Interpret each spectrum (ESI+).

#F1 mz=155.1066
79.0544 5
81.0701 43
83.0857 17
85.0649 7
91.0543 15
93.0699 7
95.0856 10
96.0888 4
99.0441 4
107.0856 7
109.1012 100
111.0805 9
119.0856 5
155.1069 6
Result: Ion formula C9H15O2+; adduct and structure open. RT 5.9 min.

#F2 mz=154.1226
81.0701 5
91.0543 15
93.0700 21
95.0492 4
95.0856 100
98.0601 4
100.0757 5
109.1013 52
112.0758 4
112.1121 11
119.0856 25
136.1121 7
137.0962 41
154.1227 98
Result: Ion formula C9H16NO+; adduct and structure open. RT 5.9 min.

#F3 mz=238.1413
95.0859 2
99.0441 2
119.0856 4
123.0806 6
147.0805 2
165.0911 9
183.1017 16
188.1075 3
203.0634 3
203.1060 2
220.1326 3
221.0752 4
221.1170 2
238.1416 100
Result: C11H21NNaO3+; most likely C11H21NO3 as [M+Na]+. No structure assigned. This ion alone may not settle the call. RT 5.9 min.

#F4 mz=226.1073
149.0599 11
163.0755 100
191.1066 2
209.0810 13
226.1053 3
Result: Ion formula C11H16NO4+; adduct and structure open. RT 5.9 min.

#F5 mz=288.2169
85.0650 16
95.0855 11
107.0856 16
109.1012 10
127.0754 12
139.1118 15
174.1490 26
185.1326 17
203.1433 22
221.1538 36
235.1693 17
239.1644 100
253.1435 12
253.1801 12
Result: Ion formula C15H30NO4+; adduct and structure open. RT 5.9 min.

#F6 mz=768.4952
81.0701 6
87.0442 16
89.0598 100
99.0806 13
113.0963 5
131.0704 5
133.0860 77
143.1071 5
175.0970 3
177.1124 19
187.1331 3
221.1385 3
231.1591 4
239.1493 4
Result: C34H74NO17+; most likely C34H70O17 as [M+NH4]+. No structure assigned. Likely class: Organooxygen compounds. RT 5.9 min.
Structure candidates for C34H70O17 [M+NH4]+, most likely first: CCC(CO)(COCCOCCOCCOCCOCCOCCOCCO)COCCOCCOCCOCCOCCOCCOCCO (in silico) 0.07; CCC(COCCOCCOCCOCCO)(COCCOCCOCCOCCOCCO)COCCOCCOCCOCCOCCO (in silico) 0.04; other 0.89

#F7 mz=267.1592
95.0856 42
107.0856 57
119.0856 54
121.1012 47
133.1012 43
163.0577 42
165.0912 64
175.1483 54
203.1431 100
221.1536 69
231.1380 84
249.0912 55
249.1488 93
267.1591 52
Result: Ion formula C15H23O4+; adduct and structure open. Likely class: Prenol lipids. RT 5.9 min.

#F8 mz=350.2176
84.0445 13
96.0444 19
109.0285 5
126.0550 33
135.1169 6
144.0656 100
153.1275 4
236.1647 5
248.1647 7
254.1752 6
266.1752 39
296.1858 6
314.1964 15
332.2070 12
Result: Ion formula C16H32NO7+; adduct and structure open. RT 6.0 min.

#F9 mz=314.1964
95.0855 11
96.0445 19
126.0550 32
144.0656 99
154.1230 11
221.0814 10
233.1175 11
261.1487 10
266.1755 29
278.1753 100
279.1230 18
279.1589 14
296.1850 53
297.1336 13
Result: Best ion formula, uncertain: C16H28NO5+. RT 6.0 min.

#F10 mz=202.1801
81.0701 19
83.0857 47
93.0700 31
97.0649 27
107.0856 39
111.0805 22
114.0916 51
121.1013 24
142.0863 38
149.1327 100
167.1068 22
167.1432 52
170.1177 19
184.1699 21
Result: Ion formula C11H24NO2+; adduct and structure open. RT 6.0 min.

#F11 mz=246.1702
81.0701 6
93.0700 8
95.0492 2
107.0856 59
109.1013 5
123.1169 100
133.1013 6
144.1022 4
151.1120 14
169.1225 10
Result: Ion formula C12H24NO4+; adduct and structure open. Likely class: Prenol lipids. RT 6.1 min.

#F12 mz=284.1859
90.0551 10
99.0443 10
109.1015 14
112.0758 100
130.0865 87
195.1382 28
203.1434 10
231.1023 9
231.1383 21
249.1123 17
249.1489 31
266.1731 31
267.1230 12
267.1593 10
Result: Ion formula C15H26NO4+; adduct and structure open. RT 6.1 min.

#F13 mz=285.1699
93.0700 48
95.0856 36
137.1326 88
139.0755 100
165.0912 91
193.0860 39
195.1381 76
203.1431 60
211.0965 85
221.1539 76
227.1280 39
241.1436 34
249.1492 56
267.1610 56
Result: Ion formula C15H25O5+; adduct and structure open. RT 6.1 min.

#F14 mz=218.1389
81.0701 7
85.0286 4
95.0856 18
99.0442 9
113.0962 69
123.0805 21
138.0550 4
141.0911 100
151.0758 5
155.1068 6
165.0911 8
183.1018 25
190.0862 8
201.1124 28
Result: Ion formula C10H20NO4+; adduct and structure open. RT 6.1 min.

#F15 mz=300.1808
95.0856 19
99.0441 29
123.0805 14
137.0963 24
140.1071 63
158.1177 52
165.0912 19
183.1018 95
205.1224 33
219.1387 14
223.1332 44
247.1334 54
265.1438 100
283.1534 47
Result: Ion formula C15H26NO5+; adduct and structure open. RT 6.2 min.

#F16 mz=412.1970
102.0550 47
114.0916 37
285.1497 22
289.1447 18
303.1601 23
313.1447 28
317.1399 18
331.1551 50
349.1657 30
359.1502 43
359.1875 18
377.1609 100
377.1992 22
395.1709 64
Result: Ion formula C20H30NO8+; adduct and structure open. RT 6.2 min.

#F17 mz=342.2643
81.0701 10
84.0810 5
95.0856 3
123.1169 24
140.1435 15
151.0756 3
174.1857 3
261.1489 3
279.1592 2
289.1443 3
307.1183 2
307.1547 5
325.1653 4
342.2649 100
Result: Ion formula C19H36NO4+; adduct and structure open. RT 6.2 min.

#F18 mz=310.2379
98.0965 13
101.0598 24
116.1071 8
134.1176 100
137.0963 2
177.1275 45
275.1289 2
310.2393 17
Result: C18H32NO3+; most likely C18H31NO3 as [M+H]+. No structure assigned. Likely class: Benzene and substituted derivatives. RT 6.2 min.

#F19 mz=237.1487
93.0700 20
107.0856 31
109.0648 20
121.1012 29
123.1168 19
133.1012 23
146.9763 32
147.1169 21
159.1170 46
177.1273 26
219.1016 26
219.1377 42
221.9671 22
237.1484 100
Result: C14H21O3+; most likely C14H20O3 as [M+H]+. No structure assigned. RT 6.2 min.

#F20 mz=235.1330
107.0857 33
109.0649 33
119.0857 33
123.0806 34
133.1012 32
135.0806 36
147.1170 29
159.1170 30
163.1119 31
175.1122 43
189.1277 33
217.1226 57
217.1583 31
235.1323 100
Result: C14H19O3+; most likely C14H18O3 as [M+H]+. No structure assigned. RT 6.2 min.

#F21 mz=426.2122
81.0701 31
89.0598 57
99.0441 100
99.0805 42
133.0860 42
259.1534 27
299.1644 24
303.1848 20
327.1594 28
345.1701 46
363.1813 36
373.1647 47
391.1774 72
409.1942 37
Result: C21H32NO8+; most likely C21H28O8 as [M+NH4]+. No structure assigned. RT 6.3 min.

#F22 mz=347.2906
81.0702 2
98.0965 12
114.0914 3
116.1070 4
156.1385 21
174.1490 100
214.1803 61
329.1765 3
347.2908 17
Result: Ion formula C18H39N2O4+; adduct and structure open. RT 6.3 min.

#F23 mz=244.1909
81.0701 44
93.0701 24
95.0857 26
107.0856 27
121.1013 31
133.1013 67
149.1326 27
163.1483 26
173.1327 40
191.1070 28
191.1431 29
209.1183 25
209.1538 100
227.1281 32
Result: C13H26NO3+; most likely C13H22O3 as [M+NH4]+. No structure assigned. RT 6.3 min.
Structure candidates for C13H22O3 [M+NH4]+, most likely first: tridecane-2,7,12-trione, CC(=O)CCCCC(=O)CCCCC(C)=O 0.14; other 0.86

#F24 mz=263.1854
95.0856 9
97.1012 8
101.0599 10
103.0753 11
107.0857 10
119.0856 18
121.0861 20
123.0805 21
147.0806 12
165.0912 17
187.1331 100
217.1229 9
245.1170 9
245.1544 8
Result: C13H27O5+; most likely C13H26O5 as [M+H]+. No structure assigned. RT 6.4 min.
Structure candidates for C13H26O5 [M+H]+, most likely first: COCCOCCOC(=O)CCCCCCCO (in silico) 0.17; other 0.83

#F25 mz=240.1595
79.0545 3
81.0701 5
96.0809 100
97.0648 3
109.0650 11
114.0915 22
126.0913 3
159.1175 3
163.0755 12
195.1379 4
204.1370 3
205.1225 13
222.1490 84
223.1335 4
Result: Ion formula C13H22NO3+; adduct and structure open. RT 6.4 min.

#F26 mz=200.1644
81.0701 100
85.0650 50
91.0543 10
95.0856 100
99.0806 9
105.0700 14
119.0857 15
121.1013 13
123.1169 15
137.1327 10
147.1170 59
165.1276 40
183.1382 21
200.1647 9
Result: Ion formula C11H22NO2+; adduct and structure open. RT 6.4 min.

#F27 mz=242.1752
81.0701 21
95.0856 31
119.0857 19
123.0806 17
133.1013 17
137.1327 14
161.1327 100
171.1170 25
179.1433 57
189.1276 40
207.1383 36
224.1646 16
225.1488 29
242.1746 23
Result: Ion formula C13H24NO3+; adduct and structure open. RT 6.5 min.

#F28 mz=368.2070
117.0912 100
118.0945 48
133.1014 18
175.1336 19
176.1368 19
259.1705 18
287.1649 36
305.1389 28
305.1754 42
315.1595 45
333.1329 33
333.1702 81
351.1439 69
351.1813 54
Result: C19H30NO6+; most likely C19H26O6 as [M+NH4]+. No structure assigned. RT 6.5 min.

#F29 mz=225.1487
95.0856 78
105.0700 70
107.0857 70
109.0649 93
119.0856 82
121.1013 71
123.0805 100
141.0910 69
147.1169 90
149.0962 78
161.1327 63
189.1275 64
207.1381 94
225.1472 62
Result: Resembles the [M+H]+ spectrum of 7-methylidene-10-oxo-4-propan-2-ylundec-5-enoic acid (C=C(C=CC(CCC(=O)O)C(C)C)CCC(C)=O, m/z 253.1798); the precursor differs by -C2H4. Likely C13H20O3, observed as [M+H]+. The link is tentative. Possibly an in-source product of F27. RT 6.5 min.

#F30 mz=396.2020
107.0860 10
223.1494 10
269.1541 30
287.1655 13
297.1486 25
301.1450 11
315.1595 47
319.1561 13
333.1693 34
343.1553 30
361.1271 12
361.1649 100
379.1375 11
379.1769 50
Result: C20H30NO7+; most likely C20H26O7 as [M+NH4]+. No structure assigned. RT 6.5 min.

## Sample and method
Source given for the study: environmental samples
Mass spectrometer: Q Exactive
Study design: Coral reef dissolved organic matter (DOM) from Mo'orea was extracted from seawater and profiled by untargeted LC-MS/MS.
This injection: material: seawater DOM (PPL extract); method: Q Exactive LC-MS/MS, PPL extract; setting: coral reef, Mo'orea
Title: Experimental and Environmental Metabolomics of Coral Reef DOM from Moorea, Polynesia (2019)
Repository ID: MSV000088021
